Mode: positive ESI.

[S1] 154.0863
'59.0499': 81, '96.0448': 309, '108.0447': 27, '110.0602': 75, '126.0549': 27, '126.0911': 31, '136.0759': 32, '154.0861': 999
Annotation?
Composition C8H12NO2+; not identified further. Estimated probability 1.00. tR 6.5 min.
Assigned peaks: m/z 154.0861 C8H12NO2+ precursor | m/z 136.0759 C8H10NO+ (loss of H2O) | m/z 126.0911 C7H12NO+ (loss of CO) | m/z 126.0549 C6H8NO2+ (loss of C2H4) | m/z 110.0602 C6H8NO+ (loss of C2H4O) | m/z 108.0447 C6H6NO+ (loss of C2H6O) | m/z 96.0448 C5H6NO+ (loss of C3H6O) | m/z 59.0499 C3H7O+ (loss of C5H5NO)

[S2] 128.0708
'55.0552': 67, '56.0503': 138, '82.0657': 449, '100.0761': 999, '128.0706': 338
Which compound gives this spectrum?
Composition C6H10NO2+; not identified further. Estimated probability 1.00. tR 6.5 min.
Assigned peaks: m/z 128.0706 C6H10NO2+ precursor | m/z 100.0761 C5H10NO+ (loss of CO) | m/z 82.0657 C5H8N+ (loss of CH2O2) | m/z 56.0503 C3H6N+ (loss of C3H4O2) | m/z 55.0552 C4H7+ (loss of C2H3NO2)

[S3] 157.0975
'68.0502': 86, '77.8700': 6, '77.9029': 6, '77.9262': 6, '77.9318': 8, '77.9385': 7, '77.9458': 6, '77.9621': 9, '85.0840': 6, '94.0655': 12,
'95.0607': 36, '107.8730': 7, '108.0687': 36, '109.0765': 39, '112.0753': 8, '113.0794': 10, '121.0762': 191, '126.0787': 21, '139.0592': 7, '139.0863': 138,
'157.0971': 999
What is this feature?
Composition C7H13N2O2+; not identified further. Estimated probability 0.97. tR 6.5 min.
Assigned peaks: m/z 157.0971 C7H13N2O2+ precursor | m/z 139.0863 C7H11N2O+ (loss of H2O) | m/z 121.0762 C7H9N2+ (loss of 2 H2O) | m/z 112.0753 C6H10NO+ (loss of CH3NO) | m/z 109.0765 C6H9N2+ (loss of CH4O2) | m/z 108.0687 C6H8N2+• | m/z 95.0607 C5H7N2+ (loss of C2H6O2) | m/z 94.0655 C6H8N+ (loss of CH5NO2) | m/z 68.0502 C4H6N+ (loss of C3H7NO2)

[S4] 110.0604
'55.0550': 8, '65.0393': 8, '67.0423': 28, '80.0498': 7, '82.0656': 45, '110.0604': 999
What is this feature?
C6H8NO+; most likely C6H7NO as [M+H]+. No structure assigned. Likely class: Pyridines and derivatives. Estimated probability 0.97. tR 6.6 min.
Chance of each structure for C6H7NO [M+H]+: 3-Hydroxy-2-methylpyridine, Cc1ncccc1O (0.28) | 6-Methyl-3-hydroxypyridine, Cc1ccc(O)cn1 (0.04) | none of these (0.68)
Assigned peaks: m/z 110.0604 C6H8NO+ precursor | m/z 82.0656 C5H8N+ (loss of CO) | m/z 80.0498 C5H6N+ (loss of CH2O) | m/z 65.0393 C5H5+ (loss of CH3NO) | m/z 55.0550 C4H7+ (loss of C2HNO)

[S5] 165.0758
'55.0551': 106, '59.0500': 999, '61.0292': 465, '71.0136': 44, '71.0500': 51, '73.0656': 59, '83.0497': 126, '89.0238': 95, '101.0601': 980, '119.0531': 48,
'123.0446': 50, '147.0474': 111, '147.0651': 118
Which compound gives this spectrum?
Composition C6H13O5+; not identified further. Estimated probability 1.00. tR 6.7 min.
Assigned peaks: m/z 147.0651 C6H11O4+ (loss of H2O) | m/z 101.0601 C5H9O2+ (loss of CH2O2 + H2O) | m/z 89.0238 C3H5O3+ (loss of C3H8O2) | m/z 83.0497 C5H7O+ (loss of CH6O4) | m/z 73.0656 C4H9O+ (loss of C2H4O4) | m/z 71.0500 C4H7O+ (loss of C2H6O4) | m/z 71.0136 C3H3O2+ (loss of C3H10O3) | m/z 61.0292 C2H5O2+ | m/z 59.0500 C3H7O+ | m/z 55.0551 C4H7+

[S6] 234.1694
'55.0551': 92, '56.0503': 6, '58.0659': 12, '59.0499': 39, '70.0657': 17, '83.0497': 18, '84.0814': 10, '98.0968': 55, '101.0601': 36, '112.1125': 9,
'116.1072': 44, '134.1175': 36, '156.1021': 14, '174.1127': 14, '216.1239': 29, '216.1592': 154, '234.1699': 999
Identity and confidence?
C11H24NO4+; most likely C11H23NO4 as [M+H]+. No structure assigned. Estimated probability 0.95. tR 6.9 min.
Chance of each structure for C11H23NO4 [M+H]+: CC(O)CN(CCCCC(=O)O)CC(C)O (in silico) (0.11) | none of these (0.89)
Assigned peaks: m/z 234.1699 C11H24NO4+ precursor | m/z 216.1592 C11H22NO3+ (loss of H2O) | m/z 174.1127 C8H16NO3+ (loss of C3H8O) | m/z 156.1021 C8H14NO2+ (loss of C3H10O2) | m/z 134.1175 C6H16NO2+ | m/z 116.1072 C6H14NO+ | m/z 112.1125 C7H14N+ | m/z 101.0601 C5H9O2+ | m/z 98.0968 C6H12N+ | m/z 84.0814 C5H10N+ | m/z 83.0497 C5H7O+ | m/z 70.0657 C4H8N+ | m/z 59.0499 C3H7O+ | m/z 58.0659 C3H8N+ | m/z 55.0551 C4H7+

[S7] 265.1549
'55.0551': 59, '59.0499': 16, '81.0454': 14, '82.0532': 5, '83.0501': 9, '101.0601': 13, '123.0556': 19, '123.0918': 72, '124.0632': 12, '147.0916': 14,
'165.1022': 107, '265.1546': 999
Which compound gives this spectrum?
Composition C14H21N2O3+; not identified further. Estimated probability 0.97. tR 7.0 min.
Assigned peaks: m/z 265.1546 C14H21N2O3+ precursor | m/z 165.1022 C9H13N2O+ | m/z 147.0916 C9H11N2+ | m/z 124.0632 C6H8N2O+• | m/z 123.0918 C7H11N2+ | m/z 123.0556 C6H7N2O+ | m/z 101.0601 C5H9O2+ | m/z 83.0501 C5H7O+ | m/z 81.0454 C4H5N2+ | m/z 59.0499 C3H7O+ | m/z 55.0551 C4H7+

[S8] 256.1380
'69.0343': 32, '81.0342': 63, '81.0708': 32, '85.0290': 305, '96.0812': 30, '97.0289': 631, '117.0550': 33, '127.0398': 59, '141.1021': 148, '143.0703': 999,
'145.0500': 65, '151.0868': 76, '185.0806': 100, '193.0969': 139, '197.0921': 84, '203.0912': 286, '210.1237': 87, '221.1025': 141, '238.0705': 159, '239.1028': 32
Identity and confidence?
C9H22NO7+; most likely C9H18O7 as [M+NH4]+. No structure assigned. Estimated probability 0.95. tR 7.1 min.
Chance of each structure for C9H18O7 [M+NH4]+: 3,4,5,6-tetrahydroxy-2-(2-hydroxypropoxy)hexanal, CC(O)COC(C=O)C(O)C(O)C(O)CO (0.20) | 2,4,5,6-tetrahydroxy-3-(3-hydroxypropoxy)hexanal, O=CC(O)C(OCCCO)C(O)C(O)CO (0.07) | none of these (0.73)
Assigned peaks: m/z 221.1025 C9H17O6+ (loss of H2O + NH3) | m/z 203.0912 C9H15O5+ (loss of 2 H2O + NH3) | m/z 185.0806 C9H13O4+ (loss of H9NO3) | m/z 145.0500 C6H9O4+ | m/z 143.0703 C7H11O3+ | m/z 127.0398 C6H7O3+ | m/z 97.0289 C5H5O2+ | m/z 85.0290 C4H5O2+ | m/z 81.0342 C5H5O+

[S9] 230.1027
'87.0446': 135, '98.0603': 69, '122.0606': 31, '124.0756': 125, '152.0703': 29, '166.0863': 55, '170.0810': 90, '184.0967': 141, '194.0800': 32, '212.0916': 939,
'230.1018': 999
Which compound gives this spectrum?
Tentative composition C10H16NO5+. This ion alone may not settle the call. Estimated probability 0.75. tR 7.1 min.
Assigned peaks: m/z 230.1018 C10H16NO5+ precursor | m/z 212.0916 C10H14NO4+ (loss of H2O) | m/z 184.0967 C9H14NO3+ (loss of CH2O2) | m/z 170.0810 C8H12NO3+ (loss of C2H4O2) | m/z 166.0863 C9H12NO2+ (loss of CH2O2 + H2O) | m/z 124.0756 C7H10NO+ | m/z 98.0603 C5H8NO+ | m/z 87.0446 C4H7O2+

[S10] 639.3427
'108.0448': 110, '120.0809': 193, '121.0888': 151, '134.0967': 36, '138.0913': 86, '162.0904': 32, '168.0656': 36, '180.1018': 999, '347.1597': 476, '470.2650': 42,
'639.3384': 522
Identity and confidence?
Unknown. tR 7.1 min.

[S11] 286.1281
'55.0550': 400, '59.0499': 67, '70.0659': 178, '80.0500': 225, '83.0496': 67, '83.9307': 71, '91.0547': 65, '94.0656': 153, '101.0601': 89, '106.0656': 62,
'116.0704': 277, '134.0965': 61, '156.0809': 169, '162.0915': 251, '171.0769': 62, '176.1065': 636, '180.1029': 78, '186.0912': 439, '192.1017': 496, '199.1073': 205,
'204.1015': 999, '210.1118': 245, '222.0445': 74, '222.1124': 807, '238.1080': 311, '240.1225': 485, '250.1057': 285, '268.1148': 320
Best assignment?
C13H20NO6+; most likely C13H19NO6 as [M+H]+. No structure assigned. Estimated probability 0.88. tR 7.2 min.
Assigned peaks: m/z 240.1225 C12H18NO4+ (loss of CH2O2) | m/z 238.1080 C12H16NO4+ (loss of CH4O2) | m/z 222.1124 C12H16NO3+ (loss of CH2O2 + H2O) | m/z 210.1118 C11H16NO3+ (loss of C2H4O3) | m/z 204.1015 C12H14NO2+ (loss of CH6O4) | m/z 192.1017 C11H14NO2+ (loss of C2H6O4) | m/z 186.0912 C12H12NO+ | m/z 180.1029 C10H14NO2+ | m/z 176.1065 C11H14NO+ | m/z 162.0915 C10H12NO+ | m/z 156.0809 C11H10N+ | m/z 134.0965 C9H12N+ | m/z 116.0704 C5H10NO2+ | m/z 106.0656 C7H8N+ | m/z 101.0601 C5H9O2+ | m/z 94.0656 C6H8N+ | m/z 91.0547 C7H7+ | m/z 83.0496 C5H7O+ | m/z 80.0500 C5H6N+ | m/z 70.0659 C4H8N+ | m/z 59.0499 C3H7O+ | m/z 55.0550 C4H7+

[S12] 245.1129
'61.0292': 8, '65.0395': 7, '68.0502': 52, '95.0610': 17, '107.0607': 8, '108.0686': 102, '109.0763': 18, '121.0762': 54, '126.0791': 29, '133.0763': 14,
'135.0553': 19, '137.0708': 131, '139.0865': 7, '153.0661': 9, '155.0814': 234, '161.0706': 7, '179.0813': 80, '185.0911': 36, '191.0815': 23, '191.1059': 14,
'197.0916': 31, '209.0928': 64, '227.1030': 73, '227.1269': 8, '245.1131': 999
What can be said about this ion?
C10H17N2O5+; most likely C10H16N2O5 as [M+H]+. No structure assigned. Estimated probability 0.98. tR 7.2 min.
Assigned peaks: m/z 245.1131 C10H17N2O5+ precursor | m/z 227.1030 C10H15N2O4+ (loss of H2O) | m/z 209.0928 C10H13N2O3+ (loss of 2 H2O) | m/z 197.0916 C9H13N2O3+ (loss of CH4O2) | m/z 191.0815 C10H11N2O2+ (loss of 3 H2O) | m/z 185.0911 C8H13N2O3+ (loss of C2H4O2) | m/z 179.0813 C9H11N2O2+ (loss of CH6O3) | m/z 155.0814 C7H11N2O2+ (loss of C3H6O3) | m/z 137.0708 C7H9N2O+ | m/z 135.0553 C7H7N2O+ | m/z 133.0763 C8H9N2+ | m/z 121.0762 C7H9N2+ | m/z 109.0763 C6H9N2+ | m/z 108.0686 C6H8N2+• | m/z 95.0610 C5H7N2+ | m/z 68.0502 C4H6N+

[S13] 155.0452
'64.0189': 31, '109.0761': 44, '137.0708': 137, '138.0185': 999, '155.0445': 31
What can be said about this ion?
Composition C6H7N2O3+; not identified further. Estimated probability 0.99. tR 7.3 min.
Assigned peaks: m/z 155.0445 C6H7N2O3+ precursor | m/z 138.0185 C6H4NO3+ (loss of NH3)

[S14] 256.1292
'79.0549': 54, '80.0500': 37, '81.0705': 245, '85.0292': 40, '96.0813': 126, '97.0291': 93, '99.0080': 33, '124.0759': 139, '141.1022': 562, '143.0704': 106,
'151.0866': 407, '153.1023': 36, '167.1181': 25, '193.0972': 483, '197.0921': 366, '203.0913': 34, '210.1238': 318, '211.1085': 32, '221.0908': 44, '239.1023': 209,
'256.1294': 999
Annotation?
C11H18N3O4+; most likely C11H17N3O4 as [M+H]+. No structure assigned. Likely class: Carboxylic acids and derivatives. Estimated probability 0.97. tR 7.4 min.
Chance of each structure for C11H17N3O4 [M+H]+: NC(=O)CC(NC(=O)C1CC2CCC1N2)C(=O)O (0.08) | NC(CC(=O)O)C(=O)N1CCCC2C(=O)NCC21 (0.07) | none of these (0.85)
Assigned peaks: m/z 256.1294 C11H18N3O4+ precursor | m/z 239.1023 C11H15N2O4+ (loss of NH3) | m/z 211.1085 C10H15N2O3+ (loss of CH3NO) | m/z 210.1238 C10H16N3O2+ (loss of CH2O2) | m/z 197.0921 C9H13N2O3+ (loss of C2H5NO) | m/z 193.0972 C10H13N2O2+ (loss of CH5NO2) | m/z 167.1181 C9H15N2O+ (loss of C2H3NO3) | m/z 153.1023 C8H13N2O+ | m/z 151.0866 C8H11N2O+ | m/z 143.0704 C7H11O3+ | m/z 141.1022 C7H13N2O+ | m/z 124.0759 C7H10NO+ | m/z 99.0080 C4H3O3+ | m/z 97.0291 C5H5O2+ | m/z 96.0813 C6H10N+ | m/z 85.0292 C4H5O2+ | m/z 81.0705 C6H9+ | m/z 80.0500 C5H6N+ | m/z 79.0549 C6H7+

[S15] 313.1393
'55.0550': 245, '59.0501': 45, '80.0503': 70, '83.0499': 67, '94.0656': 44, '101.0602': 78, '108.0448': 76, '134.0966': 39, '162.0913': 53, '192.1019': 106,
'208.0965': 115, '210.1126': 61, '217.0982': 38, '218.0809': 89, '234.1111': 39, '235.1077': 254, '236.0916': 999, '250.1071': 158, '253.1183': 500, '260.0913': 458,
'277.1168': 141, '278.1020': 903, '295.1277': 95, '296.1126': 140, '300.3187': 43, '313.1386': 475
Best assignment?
C14H21N2O6+; most likely C14H20N2O6 as [M+H]+. No structure assigned. Estimated probability 0.82. tR 7.4 min.
Assigned peaks: m/z 313.1386 C14H21N2O6+ precursor | m/z 296.1126 C14H18NO6+ (loss of NH3) | m/z 295.1277 C14H19N2O5+ (loss of H2O) | m/z 278.1020 C14H16NO5+ (loss of H2O + NH3) | m/z 277.1168 C14H17N2O4+ (loss of 2 H2O) | m/z 260.0913 C14H14NO4+ (loss of 2 H2O + NH3) | m/z 253.1183 C12H17N2O4+ (loss of C2H4O2) | m/z 250.1071 C13H16NO4+ (loss of CH5NO2) | m/z 236.0916 C12H14NO4+ (loss of C2H7NO2) | m/z 235.1077 C12H15N2O3+ (loss of C2H6O3) | m/z 218.0809 C12H12NO3+ (loss of C2H9NO3) | m/z 210.1126 C11H16NO3+ | m/z 208.0965 C11H14NO3+ | m/z 192.1019 C11H14NO2+ | m/z 162.0913 C10H12NO+ | m/z 108.0448 C6H6NO+ | m/z 101.0602 C5H9O2+ | m/z 94.0656 C6H8N+ | m/z 83.0499 C5H7O+ | m/z 80.0503 C5H6N+ | m/z 59.0501 C3H7O+ | m/z 55.0550 C4H7+

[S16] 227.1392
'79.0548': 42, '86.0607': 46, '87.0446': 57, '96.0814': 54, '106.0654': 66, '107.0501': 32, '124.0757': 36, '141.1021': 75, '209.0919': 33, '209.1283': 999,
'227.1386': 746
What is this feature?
C11H19N2O3+; most likely C11H18N2O3 as [M+H]+. No structure assigned. Estimated probability 0.82. tR 7.5 min.
Assigned peaks: m/z 227.1386 C11H19N2O3+ precursor | m/z 209.1283 C11H17N2O2+ (loss of H2O) | m/z 141.1021 C7H13N2O+ (loss of C4H6O2) | m/z 106.0654 C7H8N+ | m/z 96.0814 C6H10N+ | m/z 87.0446 C4H7O2+ | m/z 86.0607 C4H8NO+ | m/z 79.0548 C6H7+

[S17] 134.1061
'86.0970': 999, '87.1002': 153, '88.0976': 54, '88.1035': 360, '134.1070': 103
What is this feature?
Unassigned. tR 7.5 min.

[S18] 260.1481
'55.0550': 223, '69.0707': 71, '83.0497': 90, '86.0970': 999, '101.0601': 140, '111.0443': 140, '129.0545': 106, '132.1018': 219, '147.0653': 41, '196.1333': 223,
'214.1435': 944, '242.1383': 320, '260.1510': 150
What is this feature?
C12H22NO5+; most likely C12H21NO5 as [M+H]+. No structure assigned. Estimated probability 0.95. tR 7.6 min.
Chance of each structure for C12H21NO5 [M+H]+: 6-[(1-carboxy-3-methylbutyl)amino]-6-oxohexanoic acid, CC(C)CC(NC(=O)CCCCC(=O)O)C(=O)O (in silico) (0.05) | CCC(C)C(NC(=O)CCCCC(=O)O)C(=O)O (in silico) (0.05) | none of these (0.90)
Assigned peaks: m/z 260.1510 C12H22NO5+ precursor | m/z 242.1383 C12H20NO4+ (loss of H2O) | m/z 214.1435 C11H20NO3+ (loss of CH2O2) | m/z 196.1333 C11H18NO2+ (loss of CH2O2 + H2O) | m/z 147.0653 C6H11O4+ | m/z 132.1018 C6H14NO2+ | m/z 129.0545 C6H9O3+ | m/z 111.0443 C6H7O2+ | m/z 101.0601 C5H9O2+ | m/z 86.0970 C5H12N+ | m/z 83.0497 C5H7O+ | m/z 69.0707 C5H9+ | m/z 55.0550 C4H7+

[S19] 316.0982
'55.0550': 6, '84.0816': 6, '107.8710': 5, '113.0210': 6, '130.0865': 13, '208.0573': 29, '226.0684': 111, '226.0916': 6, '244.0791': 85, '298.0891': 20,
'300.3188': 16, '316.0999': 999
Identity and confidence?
Formula C11H19NO8, ion [M+Na]+. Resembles N-Acetylmuramic Acid (CC(=O)NC1C(O)OC(CO)C(O)C1OC(C)C(=O)O) but not peak for peak; possibly an isomer. tR 7.7 min.
Assigned peaks: m/z 316.0999 C11H19NNaO8+ precursor | m/z 298.0891 C11H17NNaO7+ (loss of H2O) | m/z 244.0791 C8H15NNaO6+ (loss of C3H4O2) | m/z 226.0684 C8H13NNaO5+ (loss of C3H6O3) | m/z 208.0573 C8H11NNaO4+ | m/z 113.0210 C3H6NaO3+

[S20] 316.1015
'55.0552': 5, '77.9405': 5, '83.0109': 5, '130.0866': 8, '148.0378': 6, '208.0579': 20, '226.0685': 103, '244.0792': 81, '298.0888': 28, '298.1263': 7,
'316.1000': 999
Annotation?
N-Acetylmuramic Acid, C11H19NO8, [M+Na]+, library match (level 2). SMILES CC(=O)NC1C(O)OC(CO)C(O)C1OC(C)C(=O)O. tR 7.7 min.
Assigned peaks: m/z 316.1000 C11H19NNaO8+ precursor | m/z 298.0888 C11H17NNaO7+ (loss of H2O) | m/z 244.0792 C8H15NNaO6+ (loss of C3H4O2) | m/z 226.0685 C8H13NNaO5+ (loss of C3H6O3) | m/z 208.0579 C8H11NNaO4+ | m/z 148.0378 C6H7NNaO2+ | m/z 83.0109 C2H4NaO2+

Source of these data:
Organism: Homo sapiens
Acquired on: Thermo Q Exactive HF hybrid Orbitrap
Preparation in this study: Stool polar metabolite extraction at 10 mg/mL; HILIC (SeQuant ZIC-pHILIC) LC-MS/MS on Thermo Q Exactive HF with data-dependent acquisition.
Clinical group: peanut allergic
Material: feces
Sample: chromatography: HILIC; SeQuant ZIC-pHILIC (150 x 2.1 mm,5um); allergic infant: Allergic 8 yrs
Dataset: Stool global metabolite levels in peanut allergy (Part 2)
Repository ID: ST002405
